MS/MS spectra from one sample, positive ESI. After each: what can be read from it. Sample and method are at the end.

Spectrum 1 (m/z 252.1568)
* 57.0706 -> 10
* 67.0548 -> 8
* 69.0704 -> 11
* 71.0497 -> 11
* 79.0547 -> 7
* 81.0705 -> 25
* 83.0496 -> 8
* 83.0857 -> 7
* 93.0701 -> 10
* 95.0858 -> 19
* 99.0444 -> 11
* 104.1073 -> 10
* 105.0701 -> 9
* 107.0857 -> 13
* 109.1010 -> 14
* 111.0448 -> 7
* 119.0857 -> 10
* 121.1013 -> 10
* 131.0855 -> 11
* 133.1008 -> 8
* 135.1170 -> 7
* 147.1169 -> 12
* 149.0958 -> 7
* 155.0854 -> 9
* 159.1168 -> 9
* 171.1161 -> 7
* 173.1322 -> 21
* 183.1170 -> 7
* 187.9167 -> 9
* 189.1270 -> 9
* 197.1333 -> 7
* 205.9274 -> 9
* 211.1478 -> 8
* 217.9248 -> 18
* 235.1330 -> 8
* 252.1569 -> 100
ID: The ion is C12H23NNaO3+. Another ion of the same compound would help confirm this. Retention time: 285 s.
Annotated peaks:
- 57.0706 C4H9+ (C8H14NNaO3 lost)
- 67.0548 C5H7+ (C7H16NNaO3 lost)
- 69.0704 C5H9+ (C7H14NNaO3 lost)
- 71.0497 C4H7O+ (C8H16NNaO2 lost)
- 79.0547 C6H7+ (C6H16NNaO3 lost)
- 81.0705 C6H9+ (C6H14NNaO3 lost)
- 83.0496 C5H7O+ (C7H16NNaO2 lost)
- 83.0857 C6H11+ (C6H12NNaO3 lost)
- 93.0701 C7H9+ (C5H14NNaO3 lost)
- 95.0858 C7H11+ (C5H12NNaO3 lost)
- 99.0444 C5H7O2+ (C7H16NNaO lost)
- 104.1073 C5H14NO+ (C7H9NaO2 lost)
- 105.0701 C8H9+ (C4H14NNaO3 lost)
- 107.0857 C8H11+ (C4H12NNaO3 lost)
- 109.1010 C8H13+ (C4H10NNaO3 lost)
- 111.0448 C6H7O2+ (C6H16NNaO lost)
- 119.0857 C9H11+ (C3H12NNaO3 lost)
- 131.0855 C10H11+ (C2H12NNaO3 lost)
- 135.1170 C10H15+ (C2H8NNaO3 lost)
- 147.1169 C11H15+ (CH8NNaO3 lost)
- 149.0958 C10H13O+ (C2H10NNaO2 lost)
- 159.1168 C12H15+ (H8NNaO3 lost)
- 252.1569 C12H23NNaO3+ (precursor)

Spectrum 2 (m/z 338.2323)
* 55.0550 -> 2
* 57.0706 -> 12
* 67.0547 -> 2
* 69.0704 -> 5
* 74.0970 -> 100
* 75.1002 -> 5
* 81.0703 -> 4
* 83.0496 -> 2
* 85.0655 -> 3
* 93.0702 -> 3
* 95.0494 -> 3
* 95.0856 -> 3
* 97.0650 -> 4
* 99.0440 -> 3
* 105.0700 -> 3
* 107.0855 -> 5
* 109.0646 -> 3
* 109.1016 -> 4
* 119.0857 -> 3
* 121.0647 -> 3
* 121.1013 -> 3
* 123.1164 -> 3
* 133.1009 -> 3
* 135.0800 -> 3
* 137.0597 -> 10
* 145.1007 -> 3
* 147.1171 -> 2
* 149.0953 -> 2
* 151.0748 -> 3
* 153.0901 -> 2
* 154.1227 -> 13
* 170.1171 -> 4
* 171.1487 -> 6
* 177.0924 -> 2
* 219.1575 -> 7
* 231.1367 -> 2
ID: The ion is C19H32NO4+. Retention time: 296 s.
Annotated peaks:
- 57.0706 C4H9+
- 69.0704 C5H9+
- 81.0703 C6H9+
- 97.0650 C6H9O+
- 107.0855 C8H11+
- 137.0597 C8H9O2+
- 154.1227 C9H16NO+ (C10H16O3 lost)

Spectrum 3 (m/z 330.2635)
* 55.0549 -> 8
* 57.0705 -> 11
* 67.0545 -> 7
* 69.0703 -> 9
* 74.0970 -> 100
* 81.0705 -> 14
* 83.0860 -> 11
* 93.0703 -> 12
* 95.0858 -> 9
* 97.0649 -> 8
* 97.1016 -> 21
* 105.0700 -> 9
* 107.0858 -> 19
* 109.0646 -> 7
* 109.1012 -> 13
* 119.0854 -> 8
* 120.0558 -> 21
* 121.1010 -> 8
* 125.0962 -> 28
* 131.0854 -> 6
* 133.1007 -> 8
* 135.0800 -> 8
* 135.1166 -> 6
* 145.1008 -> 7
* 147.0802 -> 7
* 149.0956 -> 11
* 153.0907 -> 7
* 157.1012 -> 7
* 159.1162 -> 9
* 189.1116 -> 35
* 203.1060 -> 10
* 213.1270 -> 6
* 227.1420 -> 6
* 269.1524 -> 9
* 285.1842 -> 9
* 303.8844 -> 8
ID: The ion is C18H36NO4+. Retention time: 296 s.
Annotated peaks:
- 55.0549 C4H7+
- 57.0705 C4H9+
- 67.0545 C5H7+
- 69.0703 C5H9+
- 81.0705 C6H9+
- 83.0860 C6H11+
- 93.0703 C7H9+
- 95.0858 C7H11+
- 97.0649 C6H9O+
- 97.1016 C7H13+
- 105.0700 C8H9+
- 107.0858 C8H11+
- 109.0646 C7H9O+
- 109.1012 C8H13+
- 119.0854 C9H11+
- 125.0962 C8H13O+
- 131.0854 C10H11+ (C8H25NO4 lost)
- 135.0800 C9H11O+ (C9H25NO3 lost)
- 135.1166 C10H15+ (C8H21NO4 lost)
- 145.1008 C11H13+ (C7H23NO4 lost)
- 147.0802 C10H11O+ (C8H25NO3 lost)
- 149.0956 C10H13O+ (C8H23NO3 lost)
- 153.0907 C9H13O2+ (C9H23NO2 lost)
- 157.1012 C12H13+ (C6H23NO4 lost)
- 159.1162 C12H15+ (C6H21NO4 lost)
- 189.1116 C9H17O4+ (C9H19N lost)

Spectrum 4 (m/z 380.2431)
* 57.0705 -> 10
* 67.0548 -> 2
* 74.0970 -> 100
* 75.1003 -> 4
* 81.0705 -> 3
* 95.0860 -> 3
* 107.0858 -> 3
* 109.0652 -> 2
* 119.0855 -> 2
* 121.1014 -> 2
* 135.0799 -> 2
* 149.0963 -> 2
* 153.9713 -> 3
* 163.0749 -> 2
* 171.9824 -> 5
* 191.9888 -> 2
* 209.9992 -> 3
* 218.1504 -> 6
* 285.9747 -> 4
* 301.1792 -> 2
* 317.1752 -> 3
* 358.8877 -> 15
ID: The ion is C21H34NO5+. Retention time: 299 s.
Annotated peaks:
- 57.0705 C4H9+

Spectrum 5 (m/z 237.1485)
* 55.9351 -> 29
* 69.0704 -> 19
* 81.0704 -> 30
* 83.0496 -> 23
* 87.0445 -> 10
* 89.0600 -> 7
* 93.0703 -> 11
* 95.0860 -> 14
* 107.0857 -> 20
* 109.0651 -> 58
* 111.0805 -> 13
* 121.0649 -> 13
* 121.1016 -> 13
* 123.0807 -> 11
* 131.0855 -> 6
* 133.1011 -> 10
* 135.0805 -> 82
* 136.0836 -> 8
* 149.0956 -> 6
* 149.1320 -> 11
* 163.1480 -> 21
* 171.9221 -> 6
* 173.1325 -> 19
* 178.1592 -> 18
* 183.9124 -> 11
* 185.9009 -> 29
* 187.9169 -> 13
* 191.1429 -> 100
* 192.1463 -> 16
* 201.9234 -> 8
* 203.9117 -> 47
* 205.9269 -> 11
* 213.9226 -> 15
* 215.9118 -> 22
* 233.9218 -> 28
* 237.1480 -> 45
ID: The ion is C14H21O3+. May be an in-source fragment. Retention time: 304 s.
Annotated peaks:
- 69.0704 C5H9+ (C9H12O3 lost)
- 81.0704 C6H9+ (C8H12O3 lost)
- 83.0496 C5H7O+ (C9H14O2 lost)
- 87.0445 C4H7O2+ (C10H14O lost)
- 93.0703 C7H9+ (C7H12O3 lost)
- 95.0860 C7H11+ (C7H10O3 lost)
- 107.0857 C8H11+ (C6H10O3 lost)
- 109.0651 C7H9O+ (C7H12O2 lost)
- 111.0805 C7H11O+ (C7H10O2 lost)
- 121.0649 C8H9O+ (C6H12O2 lost)
- 123.0807 C8H11O+ (C6H10O2 lost)
- 131.0855 C10H11+ (C4H10O3 lost)
- 135.0805 C9H11O+ (C5H10O2 lost)
- 149.0956 C10H13O+ (C4H8O2 lost)
- 149.1320 C11H17+ (C3H4O3 lost)
- 163.1480 C12H19+ (C2H2O3 lost)
- 173.1325 C13H17+ (CH2O2 + H2O lost)
- 191.1429 C13H19O+ (CH2O2 lost)
- 237.1480 C14H21O3+ (precursor)

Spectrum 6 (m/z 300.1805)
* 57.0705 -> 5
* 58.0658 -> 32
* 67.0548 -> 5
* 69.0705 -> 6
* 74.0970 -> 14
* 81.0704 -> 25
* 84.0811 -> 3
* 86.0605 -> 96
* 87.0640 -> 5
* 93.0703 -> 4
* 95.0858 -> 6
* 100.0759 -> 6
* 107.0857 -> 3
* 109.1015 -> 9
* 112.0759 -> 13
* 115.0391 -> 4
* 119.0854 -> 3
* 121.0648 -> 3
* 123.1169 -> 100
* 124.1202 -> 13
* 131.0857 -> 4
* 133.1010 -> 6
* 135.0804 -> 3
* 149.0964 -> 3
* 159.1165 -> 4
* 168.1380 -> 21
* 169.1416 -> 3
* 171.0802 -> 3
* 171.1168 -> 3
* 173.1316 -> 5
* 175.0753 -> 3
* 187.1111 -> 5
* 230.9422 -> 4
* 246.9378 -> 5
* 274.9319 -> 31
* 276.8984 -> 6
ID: The ion is C15H26NO5+. Retention time: 304 s.
Annotated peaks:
- 57.0705 C4H9+
- 58.0658 C3H8N+
- 67.0548 C5H7+
- 69.0705 C5H9+
- 74.0970 C4H12N+
- 81.0704 C6H9+
- 86.0605 C4H8NO+
- 95.0858 C7H11+
- 100.0759 C5H10NO+
- 109.1015 C8H13+ (C7H13NO5 lost)
- 112.0759 C6H10NO+ (C9H16O4 lost)
- 115.0391 C5H7O3+ (C10H19NO2 lost)
- 123.1169 C9H15+ (C6H11NO5 lost)
- 131.0857 C10H11+ (C5H15NO5 lost)
- 168.1380 C10H18NO+ (C5H8O4 lost)

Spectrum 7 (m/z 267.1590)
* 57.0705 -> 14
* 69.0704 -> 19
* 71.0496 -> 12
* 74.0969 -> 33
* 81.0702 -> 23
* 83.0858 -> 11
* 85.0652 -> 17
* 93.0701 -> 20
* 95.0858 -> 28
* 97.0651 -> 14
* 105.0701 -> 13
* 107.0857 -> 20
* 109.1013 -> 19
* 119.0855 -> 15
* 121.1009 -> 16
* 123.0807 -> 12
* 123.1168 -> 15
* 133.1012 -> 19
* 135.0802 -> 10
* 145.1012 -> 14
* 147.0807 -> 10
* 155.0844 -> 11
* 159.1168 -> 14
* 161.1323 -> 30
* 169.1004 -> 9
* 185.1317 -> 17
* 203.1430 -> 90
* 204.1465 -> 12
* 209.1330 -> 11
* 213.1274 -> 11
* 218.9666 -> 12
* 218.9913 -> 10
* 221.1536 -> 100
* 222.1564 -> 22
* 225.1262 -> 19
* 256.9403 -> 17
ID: C15H23O4+; most likely C15H22O4 as [M+H]+. No structure assigned. Retention time: 306 s.
Annotated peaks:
- 57.0705 C4H9+
- 69.0704 C5H9+ (C10H14O4 lost)
- 71.0496 C4H7O+ (C11H16O3 lost)
- 81.0702 C6H9+ (C9H14O4 lost)
- 83.0858 C6H11+ (C9H12O4 lost)
- 85.0652 C5H9O+ (C10H14O3 lost)
- 93.0701 C7H9+ (C8H14O4 lost)
- 95.0858 C7H11+ (C8H12O4 lost)
- 97.0651 C6H9O+ (C9H14O3 lost)
- 105.0701 C8H9+ (C7H14O4 lost)
- 107.0857 C8H11+ (C7H12O4 lost)
- 109.1013 C8H13+ (C7H10O4 lost)
- 119.0855 C9H11+ (C6H12O4 lost)
- 123.0807 C8H11O+ (C7H12O3 lost)
- 123.1168 C9H15+ (C6H8O4 lost)
- 135.0802 C9H11O+ (C6H12O3 lost)
- 145.1012 C11H13+ (C4H10O4 lost)
- 147.0807 C10H11O+ (C5H12O3 lost)
- 159.1168 C12H15+ (C3H8O4 lost)
- 161.1323 C12H17+ (C3H6O4 lost)
- 203.1430 C14H19O+ (CH2O2 + H2O lost)
- 213.1274 C15H17O+ (3 H2O lost)
- 221.1536 C14H21O2+ (CH2O2 lost)

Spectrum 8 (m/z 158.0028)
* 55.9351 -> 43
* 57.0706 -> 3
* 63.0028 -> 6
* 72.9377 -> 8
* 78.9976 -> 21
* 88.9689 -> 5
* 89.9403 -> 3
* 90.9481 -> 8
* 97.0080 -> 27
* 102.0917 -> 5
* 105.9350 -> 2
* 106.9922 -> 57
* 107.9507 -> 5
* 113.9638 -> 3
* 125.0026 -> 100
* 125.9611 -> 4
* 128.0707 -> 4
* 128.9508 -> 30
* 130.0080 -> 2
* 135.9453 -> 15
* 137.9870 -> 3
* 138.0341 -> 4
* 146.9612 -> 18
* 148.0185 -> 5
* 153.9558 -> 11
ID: No annotation. Retention time: 316 s.

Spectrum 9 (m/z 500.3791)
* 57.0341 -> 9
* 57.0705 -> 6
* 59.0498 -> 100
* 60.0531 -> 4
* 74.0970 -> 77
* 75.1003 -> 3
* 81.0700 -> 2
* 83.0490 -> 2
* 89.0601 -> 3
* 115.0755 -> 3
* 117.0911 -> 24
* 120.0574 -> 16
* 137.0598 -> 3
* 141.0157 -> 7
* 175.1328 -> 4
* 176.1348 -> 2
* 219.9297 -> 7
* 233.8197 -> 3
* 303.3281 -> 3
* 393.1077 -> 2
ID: The ion is C24H54NO9+. Likely class: Organooxygen compounds. Retention time: 323 s.
Annotated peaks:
- 57.0341 C3H5O+
- 57.0705 C4H9+
- 59.0498 C3H7O+
- 117.0911 C6H13O2+
- 120.0574 C8H8O+•

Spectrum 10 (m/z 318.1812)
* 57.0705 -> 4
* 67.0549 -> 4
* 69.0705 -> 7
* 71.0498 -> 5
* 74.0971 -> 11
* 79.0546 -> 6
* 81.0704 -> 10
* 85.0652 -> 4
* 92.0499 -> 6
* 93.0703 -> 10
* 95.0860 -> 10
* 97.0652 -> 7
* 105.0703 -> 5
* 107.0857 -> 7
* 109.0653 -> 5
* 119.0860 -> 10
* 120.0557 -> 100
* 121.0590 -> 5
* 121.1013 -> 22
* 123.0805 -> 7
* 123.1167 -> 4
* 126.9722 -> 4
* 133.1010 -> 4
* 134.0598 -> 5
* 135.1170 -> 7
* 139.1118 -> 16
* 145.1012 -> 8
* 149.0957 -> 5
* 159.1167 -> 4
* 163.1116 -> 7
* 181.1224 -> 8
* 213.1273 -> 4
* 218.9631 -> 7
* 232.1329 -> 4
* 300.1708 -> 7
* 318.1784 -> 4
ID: Best formula C17H23N3O3 as [M+H]+; not identified further. Retention time: 324 s.
Annotated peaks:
- 69.0705 C5H9+
- 71.0498 C4H7O+
- 74.0971 C4H12N+
- 79.0546 C6H7+
- 81.0704 C6H9+
- 92.0499 C6H6N+
- 93.0703 C7H9+
- 95.0860 C7H11+
- 97.0652 C6H9O+
- 105.0703 C8H9+
- 107.0857 C8H11+
- 109.0653 C7H9O+
- 119.0860 C9H11+ (C8H13N3O3 lost)
- 120.0557 C6H6N3+ (C11H18O3 lost)
- 123.0805 C8H11O+ (C9H13N3O2 lost)
- 134.0598 C8H8NO+ (C9H16N2O2 lost)
- 135.1170 C10H15+ (C7H9N3O3 lost)
- 139.1118 C9H15O+ (C8H9N3O2 lost)
- 145.1012 C11H13+ (C6H11N3O3 lost)
- 149.0957 C10H13O+ (C7H11N3O2 lost)
- 159.1167 C12H15+ (C5H9N3O3 lost)
- 163.1116 C11H15O+ (C6H9N3O2 lost)
- 181.1224 C11H17O2+ (C6H7N3O lost)
- 232.1329 C14H18NO2+ (C3H6N2O lost)
- 300.1708 C17H22N3O2+ (H2O lost)
- 318.1784 C17H24N3O3+ (precursor)

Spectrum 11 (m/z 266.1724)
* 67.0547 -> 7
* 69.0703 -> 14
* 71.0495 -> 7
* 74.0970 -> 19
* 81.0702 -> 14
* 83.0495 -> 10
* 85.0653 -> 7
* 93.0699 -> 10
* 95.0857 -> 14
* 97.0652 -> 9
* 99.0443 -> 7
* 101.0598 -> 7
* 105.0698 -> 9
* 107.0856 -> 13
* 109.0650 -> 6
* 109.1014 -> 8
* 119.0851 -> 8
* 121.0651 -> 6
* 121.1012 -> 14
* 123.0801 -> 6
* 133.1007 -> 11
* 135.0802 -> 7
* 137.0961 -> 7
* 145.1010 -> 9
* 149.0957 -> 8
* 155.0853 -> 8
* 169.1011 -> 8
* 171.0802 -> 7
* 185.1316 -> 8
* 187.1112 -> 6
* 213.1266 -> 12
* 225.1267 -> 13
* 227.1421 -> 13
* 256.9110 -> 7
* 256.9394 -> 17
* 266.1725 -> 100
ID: The ion is C13H25NNaO3+. Another ion of the same compound would help confirm this. Retention time: 330 s.
Annotated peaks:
- 67.0547 C5H7+ (C8H18NNaO3 lost)
- 69.0703 C5H9+ (C8H16NNaO3 lost)
- 71.0495 C4H7O+ (C9H18NNaO2 lost)
- 74.0970 C4H12N+ (C9H13NaO3 lost)
- 81.0702 C6H9+ (C7H16NNaO3 lost)
- 83.0495 C5H7O+ (C8H18NNaO2 lost)
- 85.0653 C5H9O+ (C8H16NNaO2 lost)
- 93.0699 C7H9+ (C6H16NNaO3 lost)
- 95.0857 C7H11+ (C6H14NNaO3 lost)
- 97.0652 C6H9O+ (C7H16NNaO2 lost)
- 99.0443 C5H7O2+ (C8H18NNaO lost)
- 101.0598 C5H9O2+ (C8H16NNaO lost)
- 105.0698 C8H9+ (C5H16NNaO3 lost)
- 107.0856 C8H11+ (C5H14NNaO3 lost)
- 109.0650 C7H9O+ (C6H16NNaO2 lost)
- 109.1014 C8H13+ (C5H12NNaO3 lost)
- 119.0851 C9H11+ (C4H14NNaO3 lost)
- 121.0651 C8H9O+ (C5H16NNaO2 lost)
- 123.0801 C8H11O+ (C5H14NNaO2 lost)
- 135.0802 C9H11O+ (C4H14NNaO2 lost)
- 137.0961 C9H13O+ (C4H12NNaO2 lost)
- 145.1010 C11H13+ (C2H12NNaO3 lost)
- 149.0957 C10H13O+ (C3H12NNaO2 lost)
- 266.1725 C13H25NNaO3+ (precursor)

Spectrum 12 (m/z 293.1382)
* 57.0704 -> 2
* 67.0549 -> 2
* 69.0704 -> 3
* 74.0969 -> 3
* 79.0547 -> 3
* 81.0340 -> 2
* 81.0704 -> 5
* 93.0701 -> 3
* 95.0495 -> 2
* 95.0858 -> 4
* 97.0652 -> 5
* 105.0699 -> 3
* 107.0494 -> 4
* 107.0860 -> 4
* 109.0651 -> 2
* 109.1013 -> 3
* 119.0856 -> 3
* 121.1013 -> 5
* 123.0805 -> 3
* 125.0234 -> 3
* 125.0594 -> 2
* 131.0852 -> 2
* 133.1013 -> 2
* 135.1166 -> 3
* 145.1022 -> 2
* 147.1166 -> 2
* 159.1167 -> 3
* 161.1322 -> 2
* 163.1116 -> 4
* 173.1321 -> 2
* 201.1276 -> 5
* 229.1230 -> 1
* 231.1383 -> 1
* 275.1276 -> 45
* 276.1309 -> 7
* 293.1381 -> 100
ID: The ion is C16H21O5+. Retention time: 334 s.
Annotated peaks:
- 57.0704 C4H9+
- 69.0704 C5H9+
- 79.0547 C6H7+
- 81.0704 C6H9+
- 93.0701 C7H9+
- 95.0495 C6H7O+ (C10H14O4 lost)
- 95.0858 C7H11+ (C9H10O5 lost)
- 97.0652 C6H9O+ (C10H12O4 lost)
- 105.0699 C8H9+ (C8H12O5 lost)
- 107.0494 C7H7O+ (C9H14O4 lost)
- 107.0860 C8H11+ (C8H10O5 lost)
- 109.0651 C7H9O+ (C9H12O4 lost)
- 109.1013 C8H13+ (C8H8O5 lost)
- 119.0856 C9H11+ (C7H10O5 lost)
- 123.0805 C8H11O+ (C8H10O4 lost)
- 125.0234 C6H5O3+ (C10H16O2 lost)
- 125.0594 C7H9O2+ (C9H12O3 lost)
- 135.1166 C10H15+ (C6H6O5 lost)
- 147.1166 C11H15+ (C5H6O5 lost)
- 159.1167 C12H15+ (C4H6O5 lost)
- 161.1322 C12H17+ (C4H4O5 lost)
- 163.1116 C11H15O+ (C5H6O4 lost)
- 173.1321 C13H17+ (C3H4O5 lost)
- 201.1276 C14H17O+ (C2H4O4 lost)
- 275.1276 C16H19O4+ (H2O lost)
- 293.1381 C16H21O5+ (precursor)

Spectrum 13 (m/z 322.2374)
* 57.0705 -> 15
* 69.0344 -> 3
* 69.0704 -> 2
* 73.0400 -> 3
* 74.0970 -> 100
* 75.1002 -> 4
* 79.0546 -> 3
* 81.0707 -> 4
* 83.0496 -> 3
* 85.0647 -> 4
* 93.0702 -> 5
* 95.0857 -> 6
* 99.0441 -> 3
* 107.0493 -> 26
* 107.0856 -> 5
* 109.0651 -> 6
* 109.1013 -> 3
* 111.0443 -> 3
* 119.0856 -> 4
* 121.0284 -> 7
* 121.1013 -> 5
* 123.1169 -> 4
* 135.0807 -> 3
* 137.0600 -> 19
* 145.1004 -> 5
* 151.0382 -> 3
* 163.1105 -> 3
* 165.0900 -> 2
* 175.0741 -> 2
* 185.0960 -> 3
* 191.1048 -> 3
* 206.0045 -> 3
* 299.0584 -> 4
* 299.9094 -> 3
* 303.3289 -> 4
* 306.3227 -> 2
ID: The ion is C19H32NO3+. Retention time: 349 s.
Annotated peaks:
- 57.0705 C4H9+
- 81.0707 C6H9+
- 93.0702 C7H9+
- 95.0857 C7H11+
- 107.0493 C7H7O+
- 107.0856 C8H11+
- 109.0651 C7H9O+
- 121.0284 C7H5O2+
- 123.1169 C9H15+ (C10H17NO3 lost)
- 137.0600 C8H9O2+ (C11H23NO lost)

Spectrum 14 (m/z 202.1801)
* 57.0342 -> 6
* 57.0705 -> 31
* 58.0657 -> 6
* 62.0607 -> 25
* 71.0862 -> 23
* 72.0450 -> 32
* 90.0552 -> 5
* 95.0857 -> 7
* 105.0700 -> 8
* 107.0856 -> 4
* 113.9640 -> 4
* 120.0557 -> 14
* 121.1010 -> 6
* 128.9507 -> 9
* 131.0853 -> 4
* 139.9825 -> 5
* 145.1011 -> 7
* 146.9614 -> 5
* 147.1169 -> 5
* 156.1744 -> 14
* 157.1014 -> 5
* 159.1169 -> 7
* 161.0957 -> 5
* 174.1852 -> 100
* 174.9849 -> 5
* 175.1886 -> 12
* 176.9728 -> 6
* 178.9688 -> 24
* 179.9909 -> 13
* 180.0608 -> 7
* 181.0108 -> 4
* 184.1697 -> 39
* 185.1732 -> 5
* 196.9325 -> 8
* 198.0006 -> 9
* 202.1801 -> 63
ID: C11H24NO2+; most likely C11H23NO2 as [M+H]+. No structure assigned. Likely class: Carboxylic acids and derivatives. Retention time: 352 s.
Annotated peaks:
- 57.0342 C3H5O+ (C8H19NO lost)
- 57.0705 C4H9+ (C7H15NO2 lost)
- 58.0657 C3H8N+ (C8H16O2 lost)
- 62.0607 C2H8NO+ (C9H16O lost)
- 71.0862 C5H11+ (C6H13NO2 lost)
- 72.0450 C3H6NO+ (C8H18O lost)
- 90.0552 C3H8NO2+ (C8H16 lost)
- 95.0857 C7H11+ (C4H13NO2 lost)
- 105.0700 C8H9+ (C3H15NO2 lost)
- 107.0856 C8H11+ (C3H13NO2 lost)
- 156.1744 C10H22N+ (CH2O2 lost)
- 174.1852 C10H24NO+ (CO lost)
- 184.1697 C11H22NO+ (H2O lost)
- 202.1801 C11H24NO2+ (precursor)
Candidates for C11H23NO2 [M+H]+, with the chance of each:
- CCCCCCCCN(C=O)CCO (in silico): 0.19
- other: 0.81

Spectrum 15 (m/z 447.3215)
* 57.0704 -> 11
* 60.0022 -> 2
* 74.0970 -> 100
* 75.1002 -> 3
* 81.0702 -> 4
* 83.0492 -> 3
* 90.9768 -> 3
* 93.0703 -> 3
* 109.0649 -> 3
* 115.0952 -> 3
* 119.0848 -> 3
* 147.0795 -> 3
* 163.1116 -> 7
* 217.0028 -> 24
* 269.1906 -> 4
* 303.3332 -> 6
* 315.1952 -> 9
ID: Ion C26H43N2O4+; neutral C26H42N2O4, RDBE 7; structure open. Retention time: 371 s.
Annotated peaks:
- 57.0704 C4H9+
- 74.0970 C4H12N+
- 81.0702 C6H9+
- 163.1116 C11H15O+
- 269.1906 C19H25O+ (C7H18N2O3 lost)
- 315.1952 C20H27O3+ (C6H16N2O lost)

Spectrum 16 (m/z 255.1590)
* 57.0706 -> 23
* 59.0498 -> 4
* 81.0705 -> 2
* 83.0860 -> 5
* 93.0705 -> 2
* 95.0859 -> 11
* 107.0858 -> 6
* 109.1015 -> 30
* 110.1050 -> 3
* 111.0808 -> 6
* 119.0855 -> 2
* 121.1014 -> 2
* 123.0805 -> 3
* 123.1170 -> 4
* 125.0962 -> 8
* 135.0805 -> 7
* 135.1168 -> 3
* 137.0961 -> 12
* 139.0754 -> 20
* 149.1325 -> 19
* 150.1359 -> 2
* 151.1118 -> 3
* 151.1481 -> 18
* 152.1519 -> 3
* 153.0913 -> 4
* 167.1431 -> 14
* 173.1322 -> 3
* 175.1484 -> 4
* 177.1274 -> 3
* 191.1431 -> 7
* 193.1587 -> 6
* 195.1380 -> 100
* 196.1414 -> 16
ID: The ion is C14H23O4+. Retention time: 373 s.
Annotated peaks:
- 57.0706 C4H9+ (C10H14O4 lost)
- 83.0860 C6H11+ (C8H12O4 lost)
- 95.0859 C7H11+ (C7H12O4 lost)
- 107.0858 C8H11+ (C6H12O4 lost)
- 109.1015 C8H13+ (C6H10O4 lost)
- 111.0808 C7H11O+ (C7H12O3 lost)
- 125.0962 C8H13O+ (C6H10O3 lost)
- 135.0805 C9H11O+ (C5H12O3 lost)
- 137.0961 C9H13O+ (C5H10O3 lost)
- 139.0754 C8H11O2+ (C6H12O2 lost)
- 149.1325 C11H17+ (C3H6O4 lost)
- 151.1481 C11H19+ (C3H4O4 lost)
- 153.0913 C9H13O2+ (C5H10O2 lost)
- 167.1431 C11H19O+ (C3H4O3 lost)
- 191.1431 C13H19O+ (CH2O2 + H2O lost)
- 193.1587 C13H21O+ (CH2O3 lost)
- 195.1380 C12H19O2+ (C2H4O2 lost)

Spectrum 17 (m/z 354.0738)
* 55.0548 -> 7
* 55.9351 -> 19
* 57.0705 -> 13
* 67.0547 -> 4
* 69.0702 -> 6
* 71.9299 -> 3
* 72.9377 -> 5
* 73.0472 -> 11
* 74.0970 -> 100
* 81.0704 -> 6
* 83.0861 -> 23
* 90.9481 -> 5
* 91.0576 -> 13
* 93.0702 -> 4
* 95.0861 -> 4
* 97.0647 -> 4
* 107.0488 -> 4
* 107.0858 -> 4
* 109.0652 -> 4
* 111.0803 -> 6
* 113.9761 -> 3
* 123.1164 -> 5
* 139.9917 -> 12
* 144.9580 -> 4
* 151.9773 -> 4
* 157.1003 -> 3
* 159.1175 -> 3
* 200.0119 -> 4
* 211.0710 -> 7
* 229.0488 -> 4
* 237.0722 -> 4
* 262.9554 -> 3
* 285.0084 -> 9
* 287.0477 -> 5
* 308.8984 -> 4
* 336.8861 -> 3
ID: Level 4: C15H16FN3O2S2 | [M+H]+. Retention time: 382 s.
Annotated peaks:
- 55.0548 C4H7+
- 57.0705 C4H9+
- 67.0547 C5H7+
- 69.0702 C5H9+
- 74.0970 C4H12N+
- 81.0704 C6H9+
- 83.0861 C6H11+
- 91.0576 C4H11S+
- 93.0702 C7H9+
- 95.0861 C7H11+
- 111.0803 C7H11O+
- 123.1164 C9H15+
- 139.9917 C4H2N3OS+
- 144.9580 C5H2FS2+
- 211.0710 C10H12FN2S+ (C5H5NO2S lost)

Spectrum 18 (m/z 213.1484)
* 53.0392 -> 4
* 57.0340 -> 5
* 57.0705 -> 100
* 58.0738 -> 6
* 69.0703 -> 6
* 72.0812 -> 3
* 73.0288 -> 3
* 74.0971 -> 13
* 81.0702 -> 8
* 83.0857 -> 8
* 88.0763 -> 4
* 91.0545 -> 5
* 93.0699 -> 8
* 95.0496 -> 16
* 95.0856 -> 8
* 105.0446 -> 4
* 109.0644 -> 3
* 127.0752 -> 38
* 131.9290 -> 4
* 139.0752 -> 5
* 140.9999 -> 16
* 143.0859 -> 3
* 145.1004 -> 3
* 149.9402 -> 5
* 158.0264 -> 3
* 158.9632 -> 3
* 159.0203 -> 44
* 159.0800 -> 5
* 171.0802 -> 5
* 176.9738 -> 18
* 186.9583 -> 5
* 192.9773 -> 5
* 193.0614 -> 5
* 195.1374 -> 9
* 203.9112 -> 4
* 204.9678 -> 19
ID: The ion is C12H21O3+. Another ion of the same compound would help confirm this. Retention time: 383 s.
Annotated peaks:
- 57.0340 C3H5O+ (C9H16O2 lost)
- 57.0705 C4H9+ (C8H12O3 lost)
- 69.0703 C5H9+ (C7H12O3 lost)
- 81.0702 C6H9+ (C6H12O3 lost)
- 83.0857 C6H11+ (C6H10O3 lost)
- 91.0545 C7H7+ (C5H14O3 lost)
- 93.0699 C7H9+ (C5H12O3 lost)
- 95.0496 C6H7O+ (C6H14O2 lost)
- 95.0856 C7H11+ (C5H10O3 lost)
- 127.0752 C7H11O2+ (C5H10O lost)
- 139.0752 C8H11O2+ (C4H10O lost)
- 195.1374 C12H19O2+ (H2O lost)

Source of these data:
Source given for the study: environmental samples
Instrument: Q Exactive HF
Preparation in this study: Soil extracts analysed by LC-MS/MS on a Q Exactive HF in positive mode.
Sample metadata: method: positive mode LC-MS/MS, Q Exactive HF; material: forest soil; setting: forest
Project: Tuebingen Forest Soil Meta-Metabolome
Tags: Soil, Meta-Metabolome
